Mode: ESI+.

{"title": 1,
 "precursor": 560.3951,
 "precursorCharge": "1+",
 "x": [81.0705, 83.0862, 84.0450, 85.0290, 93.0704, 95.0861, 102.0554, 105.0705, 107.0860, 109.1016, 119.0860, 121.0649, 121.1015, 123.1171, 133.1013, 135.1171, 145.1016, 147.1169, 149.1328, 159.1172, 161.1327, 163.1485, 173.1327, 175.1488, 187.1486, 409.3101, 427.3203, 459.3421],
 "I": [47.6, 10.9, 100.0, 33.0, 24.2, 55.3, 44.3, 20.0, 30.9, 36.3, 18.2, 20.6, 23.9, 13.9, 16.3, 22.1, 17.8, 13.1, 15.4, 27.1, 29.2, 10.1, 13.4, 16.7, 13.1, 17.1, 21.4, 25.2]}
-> Ion formula C33H54NO6+; adduct and structure open. RT = 679 s.
Assigned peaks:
  81.0705 C6H9+
  83.0862 C6H11+
  84.0450 C4H6NO+
  85.0290 C4H5O2+
  93.0704 C7H9+
  95.0861 C7H11+
  102.0554 C4H8NO2+
  105.0705 C8H9+
  107.0860 C8H11+
  109.1016 C8H13+
  119.0860 C9H11+
  121.0649 C8H9O+
  121.1015 C9H13+
  123.1171 C9H15+
  135.1171 C10H15+
  147.1169 C11H15+
  149.1328 C11H17+
  159.1172 C12H15+
  161.1327 C12H17+
  163.1485 C12H19+
  173.1327 C13H17+
  175.1488 C13H19+
  187.1486 C14H19+

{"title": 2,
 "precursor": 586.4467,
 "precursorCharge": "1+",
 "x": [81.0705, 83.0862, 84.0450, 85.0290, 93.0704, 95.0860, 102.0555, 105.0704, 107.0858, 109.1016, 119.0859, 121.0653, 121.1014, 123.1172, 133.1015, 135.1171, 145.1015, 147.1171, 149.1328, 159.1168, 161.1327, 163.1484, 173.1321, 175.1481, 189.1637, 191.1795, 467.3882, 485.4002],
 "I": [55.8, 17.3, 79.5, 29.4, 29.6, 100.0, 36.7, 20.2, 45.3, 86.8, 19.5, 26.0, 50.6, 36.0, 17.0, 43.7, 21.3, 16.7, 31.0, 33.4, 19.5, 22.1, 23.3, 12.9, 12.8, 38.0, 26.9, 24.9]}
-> Ion formula C36H60NO5+; adduct and structure open. RT = 689 s.
Assigned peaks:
  81.0705 C6H9+
  83.0862 C6H11+
  84.0450 C4H6NO+
  85.0290 C4H5O2+
  93.0704 C7H9+
  95.0860 C7H11+
  102.0555 C4H8NO2+
  105.0704 C8H9+
  107.0858 C8H11+
  109.1016 C8H13+
  119.0859 C9H11+
  121.0653 C8H9O+
  121.1014 C9H13+
  123.1172 C9H15+
  135.1171 C10H15+
  147.1171 C11H15+
  149.1328 C11H17+
  159.1168 C12H15+
  161.1327 C12H17+
  163.1484 C12H19+
  175.1481 C13H19+
  189.1637 C14H21+
  191.1795 C14H23+
  485.4002 C32H53O3+

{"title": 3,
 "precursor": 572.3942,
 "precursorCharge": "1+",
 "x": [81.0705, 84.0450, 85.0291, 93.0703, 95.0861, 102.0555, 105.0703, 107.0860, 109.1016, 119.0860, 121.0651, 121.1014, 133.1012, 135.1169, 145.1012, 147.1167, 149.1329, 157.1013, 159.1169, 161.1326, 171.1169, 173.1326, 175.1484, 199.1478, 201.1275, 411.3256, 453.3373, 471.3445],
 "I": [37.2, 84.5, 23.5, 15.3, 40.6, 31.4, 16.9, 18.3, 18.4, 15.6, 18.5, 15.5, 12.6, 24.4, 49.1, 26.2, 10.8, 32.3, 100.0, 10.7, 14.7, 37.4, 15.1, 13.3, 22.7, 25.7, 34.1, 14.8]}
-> Ion formula C34H54NO6+; adduct and structure open. RT = 695 s.
Assigned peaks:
  81.0705 C6H9+
  84.0450 C4H6NO+
  85.0291 C4H5O2+
  93.0703 C7H9+
  95.0861 C7H11+
  102.0555 C4H8NO2+
  105.0703 C8H9+
  107.0860 C8H11+
  109.1016 C8H13+
  119.0860 C9H11+
  121.0651 C8H9O+
  121.1014 C9H13+
  135.1169 C10H15+
  147.1167 C11H15+
  149.1329 C11H17+
  157.1013 C12H13+
  159.1169 C12H15+
  161.1326 C12H17+
  171.1169 C13H15+
  173.1326 C13H17+
  175.1484 C13H19+
  201.1275 C14H17O+
  453.3373 C30H45O3+

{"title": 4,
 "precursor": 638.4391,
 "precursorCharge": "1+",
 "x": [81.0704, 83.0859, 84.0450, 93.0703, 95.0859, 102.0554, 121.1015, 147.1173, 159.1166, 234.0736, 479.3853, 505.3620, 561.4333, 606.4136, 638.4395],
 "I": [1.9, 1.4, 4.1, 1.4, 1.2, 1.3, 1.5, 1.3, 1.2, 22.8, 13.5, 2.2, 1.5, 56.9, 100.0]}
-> Best formula C33H57F2N7OS as [M+H]+; not identified further. RT = 707 s.
Assigned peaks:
  84.0450 C4H6NO+
  234.0736 C13H10F2NO+
  606.4136 C32H54F2N7S+ (loss of CH4O)
  638.4395 C33H58F2N7OS+ precursor

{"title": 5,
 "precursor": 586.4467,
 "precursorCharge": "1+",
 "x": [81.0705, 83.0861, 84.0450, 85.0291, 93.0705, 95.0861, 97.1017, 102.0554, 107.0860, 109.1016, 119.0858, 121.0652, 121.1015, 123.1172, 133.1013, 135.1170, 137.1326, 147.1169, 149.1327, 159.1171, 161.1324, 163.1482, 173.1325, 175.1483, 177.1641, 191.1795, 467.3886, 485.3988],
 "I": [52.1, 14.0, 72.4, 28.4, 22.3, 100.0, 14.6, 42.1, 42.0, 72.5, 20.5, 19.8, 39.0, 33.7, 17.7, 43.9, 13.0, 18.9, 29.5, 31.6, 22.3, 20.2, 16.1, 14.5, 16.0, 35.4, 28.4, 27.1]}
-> Ion formula C36H60NO5+; adduct and structure open. RT = 713 s.
Assigned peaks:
  81.0705 C6H9+
  83.0861 C6H11+
  84.0450 C4H6NO+
  85.0291 C4H5O2+
  93.0705 C7H9+
  95.0861 C7H11+
  97.1017 C7H13+
  102.0554 C4H8NO2+
  107.0860 C8H11+
  109.1016 C8H13+
  119.0858 C9H11+
  121.0652 C8H9O+
  121.1015 C9H13+
  123.1172 C9H15+
  135.1170 C10H15+
  137.1326 C10H17+
  147.1169 C11H15+
  149.1327 C11H17+
  159.1171 C12H15+
  161.1324 C12H17+
  163.1482 C12H19+
  173.1325 C13H17+
  175.1483 C13H19+
  177.1641 C13H21+
  191.1795 C14H23+
  467.3886 C32H51O2+

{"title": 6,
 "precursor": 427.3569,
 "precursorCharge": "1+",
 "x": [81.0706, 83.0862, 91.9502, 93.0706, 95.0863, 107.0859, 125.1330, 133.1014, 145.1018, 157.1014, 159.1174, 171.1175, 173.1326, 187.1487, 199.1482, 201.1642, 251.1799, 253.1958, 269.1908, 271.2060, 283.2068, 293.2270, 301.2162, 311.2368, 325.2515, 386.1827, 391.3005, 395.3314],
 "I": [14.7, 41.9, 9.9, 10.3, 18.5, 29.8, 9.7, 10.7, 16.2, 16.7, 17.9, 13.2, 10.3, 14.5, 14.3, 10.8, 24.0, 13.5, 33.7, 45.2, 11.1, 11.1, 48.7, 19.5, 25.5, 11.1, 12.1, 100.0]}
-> Ion formula C29H47O2+; adduct and structure open. Likely class: Steroids and steroid derivatives. RT = 752 s.
Assigned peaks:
  81.0706 C6H9+
  83.0862 C6H11+
  93.0706 C7H9+
  95.0863 C7H11+
  107.0859 C8H11+
  125.1330 C9H17+
  157.1014 C12H13+
  159.1174 C12H15+
  171.1175 C13H15+
  173.1326 C13H17+
  187.1487 C14H19+
  199.1482 C15H19+
  201.1642 C15H21+
  253.1958 C19H25+
  269.1908 C19H25O+
  271.2060 C19H27O+
  283.2068 C20H27O+
  395.3314 C28H43O+ (loss of CH4O)

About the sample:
Source given for the study: environmental samples
Mass spectrometer: Q Exactive
Preparation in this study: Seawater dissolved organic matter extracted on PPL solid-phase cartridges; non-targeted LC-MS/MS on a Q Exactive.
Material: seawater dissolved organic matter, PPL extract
Extract: PPL solid-phase extraction
Setting: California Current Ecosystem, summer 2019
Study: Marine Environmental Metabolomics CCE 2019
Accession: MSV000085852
